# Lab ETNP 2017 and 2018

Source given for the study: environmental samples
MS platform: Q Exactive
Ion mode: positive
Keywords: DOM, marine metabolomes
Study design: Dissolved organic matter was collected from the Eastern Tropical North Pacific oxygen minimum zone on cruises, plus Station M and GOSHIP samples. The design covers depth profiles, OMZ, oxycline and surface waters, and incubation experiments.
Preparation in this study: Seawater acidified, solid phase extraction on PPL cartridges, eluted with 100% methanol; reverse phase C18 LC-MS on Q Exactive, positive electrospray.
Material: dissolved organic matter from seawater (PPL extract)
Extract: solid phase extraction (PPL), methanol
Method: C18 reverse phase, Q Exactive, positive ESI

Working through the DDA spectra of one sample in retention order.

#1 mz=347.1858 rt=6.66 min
105.0699	13.66 "C8H9+"
199.1121	13.73 "C14H15O+"
269.1537	13.90 "C18H21O2+ loss of C2H6O3"
283.1692	33.89 "C19H23O2+ loss of CH2O2 + H2O"
287.1636	17.03 "C18H23O3+ loss of C2H4O2"
301.1795	25.10 "C19H25O3+ loss of CH2O2"
311.1636	23.83 "C20H23O3+ loss of 2 H2O"
329.1382	20.34
329.1748	48.93 "C20H25O4+ loss of H2O"
347.1850	100.00 "C20H27O5+ (precursor)"
Annotation: The ion is C20H27O5+. (p = 1.00)

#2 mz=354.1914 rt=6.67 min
245.1535	24.61 "C16H21O2+"
255.1383	16.02 "C17H19O2+ loss of CH9NO4"
273.1481	34.41 "C17H21O3+ loss of CH7NO3"
291.1594	49.35 "C17H23O4+ loss of CH5NO2"
301.1427	36.44 "C18H21O4+ loss of 2 H2O + NH3"
301.1790	19.24
319.1532	91.36 "C18H23O5+ loss of H2O + NH3"
319.1903	24.49
337.1645	100.00 "C18H25O6+ loss of NH3"
354.1935	16.85 "C18H28NO6+ (precursor)"
Annotation: The ion is C18H28NO6+. (p = 1.00)

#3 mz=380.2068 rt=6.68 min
257.1542	14.50 "C17H21O2+"
271.1690	13.00 "C18H23O2+"
285.1480	12.10 "C18H21O3+ loss of C2H9NO3"
299.1630	42.65 "C19H23O3+ loss of CH7NO3"
317.1750	33.45 "C19H25O4+ loss of CH5NO2"
327.1589	40.23 "C20H23O4+ loss of 2 H2O + NH3"
345.1323	15.65
345.1700	84.62 "C20H25O5+ loss of H2O + NH3"
363.1427	18.62
363.1805	100.00 "C20H27O6+ loss of NH3"
Annotation: C20H30NO6+; most likely C20H26O6 as [M+NH4]+. No structure assigned. (p = 0.97)

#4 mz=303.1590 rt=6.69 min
107.0855	22.42 "C8H11+"
157.1012	20.37 "C12H13+"
171.1169	22.61 "C13H15+"
187.1120	26.39 "C13H15O+"
215.1435	20.37 "C15H19O+ loss of C3H4O3"
243.1375	26.61 "C16H19O2+ loss of C2H4O2"
257.1539	45.95 "C17H21O2+ loss of CH2O2"
285.1492	47.68 "C18H21O3+ loss of H2O"
285.1850	37.45
303.1592	100.00 "C18H23O4+ (precursor)"
Annotation: The ion is C18H23O4+. (p = 1.00)

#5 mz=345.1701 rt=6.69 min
105.0702	8.54 "C8H9+"
171.1169	10.16 "C13H15+"
195.1163	8.12 "C15H15+"
239.1439	8.92 "C17H19O+"
281.1532	14.70 "C19H21O2+ loss of CH2O2 + H2O"
299.1651	22.33 "C19H23O3+ loss of CH2O2"
309.1479	10.27 "C20H21O3+ loss of 2 H2O"
327.1588	25.39 "C20H23O4+ loss of H2O"
327.1959	9.27
345.1685	100.00 "C20H25O5+ (precursor)"
Annotation: The ion is C20H25O5+. (p = 1.00)

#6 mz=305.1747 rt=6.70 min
83.0494	23.65 "C5H7O+"
159.1173	19.51 "C12H15+"
203.1066	25.44 "C13H15O2+"
227.1423	18.69 "C16H19O+ loss of C2H6O3"
241.1586	22.80 "C17H21O+ loss of CH2O2 + H2O"
245.1534	22.27 "C16H21O2+ loss of C2H4O2"
259.1689	27.81 "C17H23O2+ loss of CH2O2"
269.1533	24.29 "C18H21O2+ loss of 2 H2O"
287.1644	62.26 "C18H23O3+ loss of H2O"
305.1745	100.00 "C18H25O4+ (precursor)"
Annotation: The ion is C18H25O4+. (p = 1.00)

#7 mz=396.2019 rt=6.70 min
271.1699	23.01 "C18H23O2+"
297.1483	23.10 "C19H21O3+ loss of CH9NO4"
315.1587	52.05 "C19H23O4+ loss of CH7NO3"
333.1326	20.13 "C18H21O6+ loss of C2H9NO"
333.1699	37.13 "C19H25O5+ loss of CH5NO2"
343.1542	44.95 "C20H23O5+ loss of 2 H2O + NH3"
343.1904	28.39
361.1649	97.07 "C20H25O6+ loss of H2O + NH3"
361.2022	23.97
379.1753	100.00 "C20H27O7+ loss of NH3"
Annotation: C20H30NO7+; most likely C20H26O7 as [M+NH4]+. No structure assigned. (p = 0.95)

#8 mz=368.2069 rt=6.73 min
241.1592	14.38 "C17H21O+"
245.1531	16.77 "C16H21O2+"
269.1542	17.15 "C18H21O2+ loss of CH9NO4"
287.1640	45.24 "C18H23O3+ loss of CH7NO3"
305.1744	34.91 "C18H25O4+ loss of CH5NO2"
315.1588	43.73 "C19H23O4+ loss of 2 H2O + NH3"
333.1324	18.23
333.1695	100.00 "C19H25O5+ loss of H2O + NH3"
351.1429	32.45
351.1804	62.01 "C19H27O6+ loss of NH3"
Annotation: C19H30NO6+; most likely C19H26O6 as [M+NH4]+. No structure assigned. (p = 0.96)

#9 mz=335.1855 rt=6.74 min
109.0651	35.01 "C7H9O+"
133.1013	34.30 "C10H13+"
161.0965	30.22 "C11H13O+"
243.1380	26.64 "C16H19O2+ loss of C3H8O3"
271.1690	37.48 "C18H23O2+ loss of CH2O2 + H2O"
289.1798	30.62 "C18H25O3+ loss of CH2O2"
299.1641	46.70 "C19H23O3+ loss of 2 H2O"
317.1377	29.93
317.1747	81.74 "C19H25O4+ loss of H2O"
335.1851	100.00 "C19H27O5+ (precursor)"
Annotation: The ion is C19H27O5+. (p = 1.00)

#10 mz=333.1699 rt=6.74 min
107.0855	20.08 "C8H11+"
171.1172	17.59 "C13H15+"
185.1319	16.55 "C14H17+"
209.1327	16.83 "C16H17+"
269.1537	33.79 "C18H21O2+ loss of CH2O2 + H2O"
287.1645	52.93 "C18H23O3+ loss of CH2O2"
297.1489	22.24 "C19H21O3+ loss of 2 H2O"
315.1588	47.07 "C19H23O4+ loss of H2O"
315.1962	22.68
333.1691	100.00 "C19H25O5+ (precursor)"
Annotation: The ion is C19H25O5+. (p = 1.00)

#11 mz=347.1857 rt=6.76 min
201.1276	32.74 "C14H17O+"
229.1225	19.02 "C15H17O2+"
241.1584	18.64 "C17H21O+"
269.1532	23.82 "C18H21O2+ loss of C2H6O3"
283.1690	38.65 "C19H23O2+ loss of CH2O2 + H2O"
287.1642	23.95 "C18H23O3+ loss of C2H4O2"
301.1794	24.54 "C19H25O3+ loss of CH2O2"
311.1639	29.79 "C20H23O3+ loss of 2 H2O"
329.1745	64.50 "C20H25O4+ loss of H2O"
347.1846	100.00 "C20H27O5+ (precursor)"
Annotation: The ion is C20H27O5+. (p = 1.00)

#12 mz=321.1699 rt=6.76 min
145.1015	14.07 "C11H13+"
159.1171	15.67 "C12H15+"
215.1432	12.54 "C15H19O+"
257.1532	21.90 "C17H21O2+ loss of CH2O2 + H2O"
261.1482	13.02 "C16H21O3+ loss of C2H4O2"
275.1645	23.54 "C17H23O3+ loss of CH2O2"
285.1482	17.04 "C18H21O3+ loss of 2 H2O"
303.1581	42.09 "C18H23O4+ loss of H2O"
303.1941	11.99
321.1683	100.00 "C18H25O5+ (precursor)"
Annotation: C18H25O5+; most likely C18H24O5 as [M+H]+. No structure assigned. (p = 0.88)

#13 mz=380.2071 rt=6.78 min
171.1166	14.34 "C13H15+"
271.1693	20.04 "C18H23O2+"
281.1536	20.81 "C19H21O2+ loss of CH9NO4"
299.1631	34.06 "C19H23O3+ loss of CH7NO3"
317.1753	47.85 "C19H25O4+ loss of CH5NO2"
327.1599	37.23 "C20H23O4+ loss of 2 H2O + NH3"
345.1700	93.75 "C20H25O5+ loss of H2O + NH3"
363.1422	20.34
363.1813	100.00 "C20H27O6+ loss of NH3"
380.2082	20.28 "C20H30NO6+ (precursor)"
Annotation: C20H30NO6+; most likely C20H26O6 as [M+NH4]+. No structure assigned. (p = 0.97)

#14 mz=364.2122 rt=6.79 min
171.1169	20.00 "C13H15+"
201.1276	31.27 "C14H17O+"
229.1227	25.37 "C15H17O2+"
269.1534	26.22 "C18H21O2+ loss of C2H9NO3"
283.1691	29.00 "C19H23O2+ loss of CH7NO3"
301.1798	28.61 "C19H25O3+ loss of CH5NO2"
311.1637	31.45 "C20H23O3+ loss of 2 H2O + NH3"
329.1741	80.13 "C20H25O4+ loss of H2O + NH3"
347.1479	27.54
347.1861	100.00 "C20H27O5+ loss of NH3"
Annotation: The ion is C20H30NO5+. (p = 1.00)

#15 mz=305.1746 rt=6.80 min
157.1010	20.70 "C12H13+"
205.1231	21.18 "C13H17O2+"
241.1587	21.68 "C17H21O+ loss of CH2O2 + H2O"
245.1533	37.57 "C16H21O2+ loss of C2H4O2"
259.1696	25.95 "C17H23O2+ loss of CH2O2"
269.0930	26.81
269.1535	31.59 "C18H21O2+ loss of 2 H2O"
287.1023	36.47
287.1643	66.70 "C18H23O3+ loss of H2O"
305.1746	100.00 "C18H25O4+ (precursor)"
Annotation: The ion is C18H25O4+. (p = 1.00)

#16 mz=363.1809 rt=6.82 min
107.0854	15.78 "C8H11+"
187.1120	16.10 "C13H15O+"
271.1689	16.44 "C18H23O2+ loss of C2H4O4"
299.1641	37.18 "C19H23O3+ loss of CH2O2 + H2O"
317.1743	29.91 "C19H25O4+ loss of CH2O2"
327.1593	27.00 "C20H23O4+ loss of 2 H2O"
328.1613	15.92
345.1701	54.10 "C20H25O5+ loss of H2O"
346.1730	41.43
363.1792	100.00 "C20H27O6+ (precursor)"
Annotation: C20H27O6+; most likely C20H26O6 as [M+H]+. No structure assigned. (p = 0.91)

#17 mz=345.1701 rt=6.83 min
171.1168	4.56 "C13H15+"
175.1117	5.02 "C12H15O+"
187.1119	4.08 "C13H15O+"
281.1531	7.90 "C19H21O2+ loss of CH2O2 + H2O"
285.1487	28.69 "C18H21O3+ loss of C2H4O2"
299.1637	11.93 "C19H23O3+ loss of CH2O2"
309.1483	5.44 "C20H21O3+ loss of 2 H2O"
327.1589	56.93 "C20H23O4+ loss of H2O"
327.1942	4.32
345.1689	100.00 "C20H25O5+ (precursor)"
Annotation: The ion is C20H25O5+. (p = 1.00)

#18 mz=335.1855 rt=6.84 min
107.0853	23.86 "C8H11+"
145.1020	24.62 "C11H13+"
171.1167	25.10 "C13H15+"
173.1326	40.62 "C13H17+"
271.1691	54.00 "C18H23O2+ loss of CH2O2 + H2O"
289.1794	36.13 "C18H25O3+ loss of CH2O2"
299.1640	52.54 "C19H23O3+ loss of 2 H2O"
317.1378	27.27
317.1747	81.74 "C19H25O4+ loss of H2O"
335.1852	100.00 "C19H27O5+ (precursor)"
Annotation: The ion is C19H27O5+. (p = 1.00)

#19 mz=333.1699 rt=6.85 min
133.1013	15.48 "C10H13+"
157.1013	14.38 "C12H13+"
227.1428	15.37 "C16H19O+"
269.1537	29.54 "C18H21O2+ loss of CH2O2 + H2O"
273.1487	19.03 "C17H21O3+ loss of C2H4O2"
287.1639	36.43 "C18H23O3+ loss of CH2O2"
297.1487	21.35 "C19H21O3+ loss of 2 H2O"
315.1588	47.85 "C19H23O4+ loss of H2O"
315.1955	21.88
333.1690	100.00 "C19H25O5+ (precursor)"
Annotation: The ion is C19H25O5+. (p = 1.00)

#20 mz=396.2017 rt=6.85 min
297.1486	26.98 "C19H21O3+ loss of CH9NO4"
315.1586	50.44 "C19H23O4+ loss of CH7NO3"
315.1958	22.79
333.1702	56.20 "C19H25O5+ loss of CH5NO2"
343.1536	46.95 "C20H23O5+ loss of 2 H2O + NH3"
343.1908	33.13
361.1645	100.00 "C20H25O6+ loss of H2O + NH3"
361.2025	34.57
379.1749	79.93 "C20H27O7+ loss of NH3"
396.2033	22.96 "C20H30NO7+ (precursor)"
Annotation: C20H30NO7+; most likely C20H26O7 as [M+NH4]+. No structure assigned. (p = 0.94)

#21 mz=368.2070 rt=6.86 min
259.1704	22.85 "C17H23O2+"
265.1436	42.90 "C15H21O4+"
269.1537	26.64 "C18H21O2+ loss of CH9NO4"
287.1641	57.47 "C18H23O3+ loss of CH7NO3"
305.1746	42.11 "C18H25O4+ loss of CH5NO2"
315.1586	51.81 "C19H23O4+ loss of 2 H2O + NH3"
315.1960	18.01
333.1696	100.00 "C19H25O5+ loss of H2O + NH3"
351.1436	20.53
351.1808	91.70 "C19H27O6+ loss of NH3"
Annotation: C19H30NO6+; most likely C19H26O6 as [M+NH4]+. No structure assigned. (p = 0.96)

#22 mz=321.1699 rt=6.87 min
159.1171	18.62 "C12H15+"
215.1430	20.94 "C15H19O+"
229.1586	21.04 "C16H21O+ loss of C2H4O4"
243.1376	27.47 "C16H19O2+ loss of C2H6O3"
257.1540	42.99 "C17H21O2+ loss of CH2O2 + H2O"
261.1488	32.30 "C16H21O3+ loss of C2H4O2"
275.1637	30.76 "C17H23O3+ loss of CH2O2"
285.1480	28.59 "C18H21O3+ loss of 2 H2O"
303.1584	68.21 "C18H23O4+ loss of H2O"
321.1689	100.00 "C18H25O5+ (precursor)"
Annotation: C18H25O5+; most likely C18H24O5 as [M+H]+. No structure assigned. (p = 0.89)

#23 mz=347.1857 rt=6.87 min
159.1168	19.25 "C12H15+"
173.0962	14.86 "C12H13O+"
255.1745	16.39 "C18H23O+ loss of C2H4O4"
269.1541	16.81 "C18H21O2+ loss of C2H6O3"
283.1688	24.08 "C19H23O2+ loss of CH2O2 + H2O"
287.1645	14.94 "C18H23O3+ loss of C2H4O2"
301.1794	29.00 "C19H25O3+ loss of CH2O2"
311.1636	29.25 "C20H23O3+ loss of 2 H2O"
329.1755	44.75 "C20H25O4+ loss of H2O"
347.1850	100.00 "C20H27O5+ (precursor)"
Annotation: The ion is C20H27O5+. (p = 1.00)

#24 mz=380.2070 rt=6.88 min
257.1540	18.86 "C17H21O2+"
271.1694	20.48 "C18H23O2+"
285.1469	16.80
299.1639	40.87 "C19H23O3+ loss of CH7NO3"
303.1570	20.92
317.1747	45.65 "C19H25O4+ loss of CH5NO2"
327.1588	41.46 "C20H23O4+ loss of 2 H2O + NH3"
345.1700	100.00 "C20H25O5+ loss of H2O + NH3"
363.1808	91.89 "C20H27O6+ loss of NH3"
380.2080	24.66 "C20H30NO6+ (precursor)"
Annotation: The ion is C20H30NO6+. (p = 1.00)

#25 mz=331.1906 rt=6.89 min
107.0857	12.31 "C8H11+"
159.1170	13.29 "C12H15+"
171.1172	12.74 "C13H15+"
183.1170	12.46 "C14H15+"
267.1740	16.94 "C19H23O+ loss of CH2O2 + H2O"
285.1491	13.27 "C18H21O3+ loss of C2H6O"
285.1843	19.43 "C19H25O2+ loss of CH2O2"
313.1430	29.91
313.1798	40.77 "C20H25O3+ loss of H2O"
331.1903	100.00 "C20H27O4+ (precursor)"
Annotation: The ion is C20H27O4+. (p = 1.00)

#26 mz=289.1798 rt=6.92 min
107.0855	14.73 "C8H11+"
145.1010	17.35 "C11H13+"
211.1481	16.06 "C16H19+ loss of C2H6O3"
229.1590	21.61 "C16H21O+ loss of C2H4O2"
231.1387	19.43 "C15H19O2+ loss of C3H6O"
243.1365	15.93
243.1745	21.19 "C17H23O+ loss of CH2O2"
271.1014	20.98
271.1690	63.62 "C18H23O2+ loss of H2O"
289.1799	100.00 "C18H25O3+ (precursor)"
Annotation: The ion is C18H25O3+. (p = 0.99)

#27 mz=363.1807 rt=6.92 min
119.0857	14.17 "C9H11+"
171.1169	13.29 "C13H15+"
271.1689	16.27 "C18H23O2+ loss of C2H4O4"
281.1537	19.37 "C19H21O2+ loss of CH6O4"
299.1636	34.16 "C19H23O3+ loss of CH2O2 + H2O"
309.1484	14.71 "C20H21O3+ loss of 3 H2O"
317.1746	28.32 "C19H25O4+ loss of CH2O2"
327.1590	40.31 "C20H23O4+ loss of 2 H2O"
345.1691	64.60 "C20H25O5+ loss of H2O"
363.1793	100.00 "C20H27O6+ (precursor)"
Annotation: The ion is C20H27O6+. (p = 1.00)

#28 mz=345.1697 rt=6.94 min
107.0855	9.33 "C8H11+"
119.0857	8.06 "C9H11+"
171.1153	10.31
183.1165	7.55 "C14H15+"
281.1531	10.01 "C19H21O2+ loss of CH2O2 + H2O"
299.1635	15.85 "C19H23O3+ loss of CH2O2"
309.1482	11.15 "C20H21O3+ loss of 2 H2O"
327.1590	27.41 "C20H23O4+ loss of H2O"
327.1963	10.52
345.1681	100.00 "C20H25O5+ (precursor)"
Annotation: The ion is C20H25O5+. (p = 1.00)

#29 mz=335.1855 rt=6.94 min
107.0857	28.74 "C8H11+"
121.1014	23.96 "C9H13+"
145.1012	28.88 "C11H13+"
159.1174	27.17 "C12H15+"
271.1694	56.20 "C18H23O2+ loss of CH2O2 + H2O"
289.1794	34.84 "C18H25O3+ loss of CH2O2"
299.1642	54.05 "C19H23O3+ loss of 2 H2O"
317.1380	36.99
317.1746	95.17 "C19H25O4+ loss of H2O"
335.1853	100.00 "C19H27O5+ (precursor)"
Annotation: The ion is C19H27O5+. (p = 1.00)

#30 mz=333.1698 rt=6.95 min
133.1013	19.67 "C10H13+"
145.1011	18.65 "C11H13+"
241.1585	19.26 "C17H21O+ loss of C2H4O4"
269.1536	28.12 "C18H21O2+ loss of CH2O2 + H2O"
287.1640	35.86 "C18H23O3+ loss of CH2O2"
297.1482	20.15 "C19H21O3+ loss of 2 H2O"
297.1840	22.92
315.1583	54.39 "C19H23O4+ loss of H2O"
315.1954	29.88
333.1687	100.00 "C19H25O5+ (precursor)"
Annotation: The ion is C19H25O5+. (p = 1.00)

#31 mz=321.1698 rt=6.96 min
145.1011	24.10 "C11H13+"
159.1173	22.22 "C12H15+"
239.1436	20.29 "C17H19O+ loss of CH6O4"
257.1537	49.51 "C17H21O2+ loss of CH2O2 + H2O"
261.1482	26.66 "C16H21O3+ loss of C2H4O2"
275.1641	38.75 "C17H23O3+ loss of CH2O2"
285.1483	34.69 "C18H21O3+ loss of 2 H2O"
303.1588	74.66 "C18H23O4+ loss of H2O"
303.1950	22.34
321.1691	100.00 "C18H25O5+ (precursor)"
Annotation: C18H25O5+; most likely C18H24O5 as [M+H]+. No structure assigned. (p = 0.89)

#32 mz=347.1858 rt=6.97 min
145.1015	11.86 "C11H13+"
171.1155	14.61
269.1542	12.32 "C18H21O2+ loss of C2H6O3"
283.1691	31.30 "C19H23O2+ loss of CH2O2 + H2O"
287.1633	17.18 "C18H23O3+ loss of C2H4O2"
301.1796	27.10 "C19H25O3+ loss of CH2O2"
311.1635	27.22 "C20H23O3+ loss of 2 H2O"
329.1376	12.99
329.1748	51.86 "C20H25O4+ loss of H2O"
347.1851	100.00 "C20H27O5+ (precursor)"
Annotation: The ion is C20H27O5+. (p = 1.00)

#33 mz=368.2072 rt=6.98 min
259.1682	20.72 "C17H23O2+"
269.1533	19.26 "C18H21O2+ loss of CH9NO4"
287.1640	51.27 "C18H23O3+ loss of CH7NO3"
305.1747	65.67 "C18H25O4+ loss of CH5NO2"
315.1586	41.28 "C19H23O4+ loss of 2 H2O + NH3"
327.1559	21.59
333.1696	100.00 "C19H25O5+ loss of H2O + NH3"
333.2061	15.67
351.1427	16.56
351.1803	95.07 "C19H27O6+ loss of NH3"
Annotation: C19H30NO6+; most likely C19H26O6 as [M+NH4]+. No structure assigned. (p = 0.96)

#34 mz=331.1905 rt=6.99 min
183.1175	22.38 "C14H15+"
212.0824	36.69 "C14H12O2+•"
267.1734	21.51 "C19H23O+ loss of CH2O2 + H2O"
269.1527	27.56 "C18H21O2+ loss of C2H6O2"
285.1841	26.42 "C19H25O2+ loss of CH2O2"
286.1548	37.08
295.1702	20.91 "C20H23O2+ loss of 2 H2O"
313.1431	24.63
313.1799	50.49 "C20H25O3+ loss of H2O"
331.1907	100.00 "C20H27O4+ (precursor)"
Annotation: The ion is C20H27O4+. (p = 1.00)

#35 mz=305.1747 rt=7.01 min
109.0653	17.60 "C7H9O+"
145.1013	20.07 "C11H13+"
157.1011	17.90 "C12H13+"
159.1168	23.21 "C12H15+"
241.1584	21.18 "C17H21O+ loss of CH2O2 + H2O"
245.1541	22.85 "C16H21O2+ loss of C2H4O2"
259.1691	34.79 "C17H23O2+ loss of CH2O2"
269.1537	19.81 "C18H21O2+ loss of 2 H2O"
287.1637	60.11 "C18H23O3+ loss of H2O"
305.1743	100.00 "C18H25O4+ (precursor)"
Annotation: The ion is C18H25O4+. (p = 1.00)

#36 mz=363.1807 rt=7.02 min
157.1015	14.95 "C12H13+"
171.1171	15.89 "C13H15+"
271.1696	16.54 "C18H23O2+ loss of C2H4O4"
299.1638	32.64 "C19H23O3+ loss of CH2O2 + H2O"
317.1745	23.28 "C19H25O4+ loss of CH2O2"
327.1596	25.90 "C20H23O4+ loss of 2 H2O"
327.1958	14.71
345.1698	53.47 "C20H25O5+ loss of H2O"
345.2077	17.80
363.1793	100.00 "C20H27O6+ (precursor)"
Annotation: The ion is best explained as C20H27O6+.

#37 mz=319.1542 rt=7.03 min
107.0856	23.18 "C8H11+"
121.0649	92.43 "C8H9O+"
147.0806	42.04 "C10H11O+"
213.1283	23.82 "C15H17O+"
255.1387	35.67 "C17H19O2+ loss of CH2O2 + H2O"
273.1487	28.30 "C17H21O3+ loss of CH2O2"
283.1692	32.84
301.1432	47.36 "C18H21O4+ loss of H2O"
301.1797	48.61
319.1532	100.00 "C18H23O5+ (precursor)"
Annotation: The ion is C18H23O5+. (p = 1.00)

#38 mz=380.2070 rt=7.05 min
271.1686	17.98 "C18H23O2+"
281.1536	15.83 "C19H21O2+ loss of CH9NO4"
299.1642	38.11 "C19H23O3+ loss of CH7NO3"
317.1747	52.59 "C19H25O4+ loss of CH5NO2"
327.1591	34.55 "C20H23O4+ loss of 2 H2O + NH3"
327.1964	16.88
345.1695	87.70 "C20H25O5+ loss of H2O + NH3"
363.1422	16.82
363.1809	100.00 "C20H27O6+ loss of NH3"
380.2102	33.76 "C20H30NO6+ (precursor)"
Annotation: C20H30NO6+; most likely C20H26O6 as [M+NH4]+. No structure assigned. (p = 0.97)
